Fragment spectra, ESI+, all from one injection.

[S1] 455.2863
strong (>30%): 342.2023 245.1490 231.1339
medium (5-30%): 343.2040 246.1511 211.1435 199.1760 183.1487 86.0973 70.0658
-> Likely formula C22H38N4O6 ([M+H]+, ion C22H39N4O6+). RT = 219 s.
Annotated peaks: 342.2023: C16H28N3O5+; 245.1490: C11H21N2O4+; 231.1339: C10H19N2O4+; 211.1435: C11H19N2O2+; 183.1487: C10H19N2O+; 86.0973: C5H12N+; 70.0658: C4H8N+

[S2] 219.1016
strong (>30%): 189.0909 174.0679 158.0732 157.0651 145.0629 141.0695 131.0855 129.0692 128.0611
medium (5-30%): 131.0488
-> The ion is C13H15O3+. RT = 235 s.
Annotated peaks: 189.0909: C12H13O2+; 174.0679: C11H10O2+•; 158.0732: C11H10O+•; 157.0651: C11H9O+; 141.0695: C11H9+; 131.0855: C10H11+; 131.0488: C9H7O+; 129.0692: C10H9+; 128.0611: C10H8+•

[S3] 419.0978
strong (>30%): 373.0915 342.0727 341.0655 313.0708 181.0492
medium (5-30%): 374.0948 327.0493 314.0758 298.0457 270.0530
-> The ion is C20H19O10+. RT = 254 s.
Annotated peaks: 373.0915: C19H17O8+; 342.0727: C18H14O7+•; 341.0655: C18H13O7+; 327.0493: C17H11O7+; 313.0708: C17H13O6+; 298.0457: C16H10O6+•; 181.0492: C9H9O4+

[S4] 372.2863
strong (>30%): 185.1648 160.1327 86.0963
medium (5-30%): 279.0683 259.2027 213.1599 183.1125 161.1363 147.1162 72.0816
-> Likely formula C19H37N3O4 ([M+H]+, ion C19H38N3O4+). Class: Polypeptides. RT = 278 s.
Annotated peaks: 213.1599: C11H21N2O2+; 185.1648: C10H21N2O+; 183.1125: C9H15N2O2+; 160.1327: C8H18NO2+; 147.1162: C11H15+; 86.0963: C5H12N+; 72.0816: C4H10N+

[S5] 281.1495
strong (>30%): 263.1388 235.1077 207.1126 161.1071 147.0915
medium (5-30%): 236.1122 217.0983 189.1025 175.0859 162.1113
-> Likely formula C14H20N2O4 ([M+H]+, ion C14H21N2O4+). RT = 280 s.
Annotated peaks: 263.1388: C14H19N2O3+; 235.1077: C12H15N2O3+; 207.1126: C11H15N2O2+; 189.1025: C11H13N2O+; 175.0859: C10H11N2O+; 161.1071: C10H13N2+; 147.0915: C9H11N2+

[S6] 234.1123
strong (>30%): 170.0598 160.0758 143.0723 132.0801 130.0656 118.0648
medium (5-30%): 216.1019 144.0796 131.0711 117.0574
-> Likely formula C13H15NO3 ([M+H]+, ion C13H16NO3+). Class: Indoles and derivatives. RT = 286 s.
Annotated peaks: 216.1019: C13H14NO2+; 170.0598: C11H8NO+; 160.0758: C10H10NO+; 144.0796: C10H10N+; 143.0723: C10H9N+•; 132.0801: C9H10N+; 130.0656: C9H8N+; 118.0648: C8H8N+; 117.0574: C8H7N+•
Structure candidates for C13H15NO3 [M+H]+, most likely first: ethyl 2-hydroxy-3-(1H-indol-2-yl)propanoate, CCOC(=O)C(O)Cc1cc2ccccc2[nH]1, p=0.17; ethyl 2-hydroxy-3-(1H-indol-3-yl)propanoate, CCOC(=O)C(O)Cc1c[nH]c2ccccc12 (in silico), p=0.12; not listed, p=0.71

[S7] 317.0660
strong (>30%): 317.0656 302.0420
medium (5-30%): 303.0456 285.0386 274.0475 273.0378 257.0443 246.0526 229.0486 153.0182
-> The ion is C16H13O7+. Class: Flavonoids. RT = 299 s.
Annotated peaks: 317.0656: C16H13O7+ precursor; 302.0420: C15H10O7+•; 285.0386: C15H9O6+; 274.0475: C14H10O6+•; 257.0443: C14H9O5+; 246.0526: C13H10O5+•; 229.0486: C13H9O4+; 153.0182: C7H5O4+

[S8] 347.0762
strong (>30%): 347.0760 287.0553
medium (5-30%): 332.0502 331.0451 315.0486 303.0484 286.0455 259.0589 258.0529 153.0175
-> Syringetin, COc1cc(-c2oc3cc(O)cc(O)c3c(=O)c2O)cc(OC)c1O or a close isomer (C17H14O8, [M+H]+). Class: Flavonoids. RT = 300 s.
Annotated peaks: 347.0760: C17H15O8+ precursor; 331.0451: C16H11O8+; 315.0486: C16H11O7+; 287.0553: C15H11O6+; 259.0589: C14H11O5+; 153.0175: C7H5O4+
Structure candidates for C17H14O8 [M+H]+, most likely first: Syringetin, COc1cc(-c2oc3cc(O)cc(O)c3c(=O)c2O)cc(OC)c1O, p=0.21; not listed, p=0.79

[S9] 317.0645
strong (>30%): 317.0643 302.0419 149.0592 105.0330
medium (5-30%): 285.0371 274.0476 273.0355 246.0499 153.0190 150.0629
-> The ion is C16H13O7+. Class: Flavonoids. RT = 308 s.
Annotated peaks: 317.0643: C16H13O7+ precursor; 302.0419: C15H10O7+•; 274.0476: C14H10O6+•; 153.0190: C7H5O4+; 149.0592: C9H9O2+; 105.0330: C7H5O+

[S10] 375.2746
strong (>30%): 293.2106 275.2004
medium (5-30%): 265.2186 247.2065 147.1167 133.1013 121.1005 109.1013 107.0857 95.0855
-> Likely formula C20H38O6 ([M+H]+, ion C20H39O6+). Class: Fatty Acyls. RT = 360 s.
Annotated peaks: 293.2106: C18H29O3+; 275.2004: C18H27O2+; 147.1167: C11H15+; 133.1013: C10H13+; 121.1005: C9H13+; 109.1013: C8H13+; 107.0857: C8H11+; 95.0855: C7H11+
Structure candidates for C20H38O6 [M+H]+, most likely first: Dimethyl (+/-)-phloionate, COC(=O)CCCCCCCC(O)C(O)CCCCCCCC(=O)OC, p=0.12; CCOC(=O)CCCCCCCC(O)C(O)CCCCCCCC(=O)O (in silico), p=0.06; not listed, p=0.82

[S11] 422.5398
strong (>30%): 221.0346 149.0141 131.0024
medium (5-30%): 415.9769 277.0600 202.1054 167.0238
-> No annotation. RT = 380 s

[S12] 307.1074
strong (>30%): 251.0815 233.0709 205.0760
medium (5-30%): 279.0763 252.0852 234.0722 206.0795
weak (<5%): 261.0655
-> Likely formula C18H14N2O3 ([M+H]+, ion C18H15N2O3+). RT = 383 s.
Annotated peaks: 279.0763: C16H11N2O3+; 251.0815: C15H11N2O2+; 233.0709: C15H9N2O+; 205.0760: C14H9N2+

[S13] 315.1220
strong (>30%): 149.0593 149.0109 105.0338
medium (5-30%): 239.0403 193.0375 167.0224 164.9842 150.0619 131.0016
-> Diethylene glycol dibenzoate, O=C(OCCOCCOC(=O)c1ccccc1)c1ccccc1 or a close isomer (C18H18O5, [M+H]+). RT = 822 s.
Annotated peaks: 149.0593: C9H9O2+; 105.0338: C7H5O+
Structure candidates for C18H18O5 [M+H]+, most likely first: Diethylene glycol dibenzoate, O=C(OCCOCCOC(=O)c1ccccc1)c1ccccc1, p=0.41; not listed, p=0.59

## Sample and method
Source given for the study: food fermentation metagenome
Acquired on: maXis
Preparation in this study: Ethanol extraction of fermented liquids; C18 reversed-phase UHPLC, Bruker maXis Impact, positive polarity LC-MS/MS.
Setting: beverage
Food ontology: cabernet sauvignon, red
Material: Wine_table_red
Extract: ethanol
Method: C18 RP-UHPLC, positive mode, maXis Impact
Title: GFOP - Food - Plate3 fermentedLQ
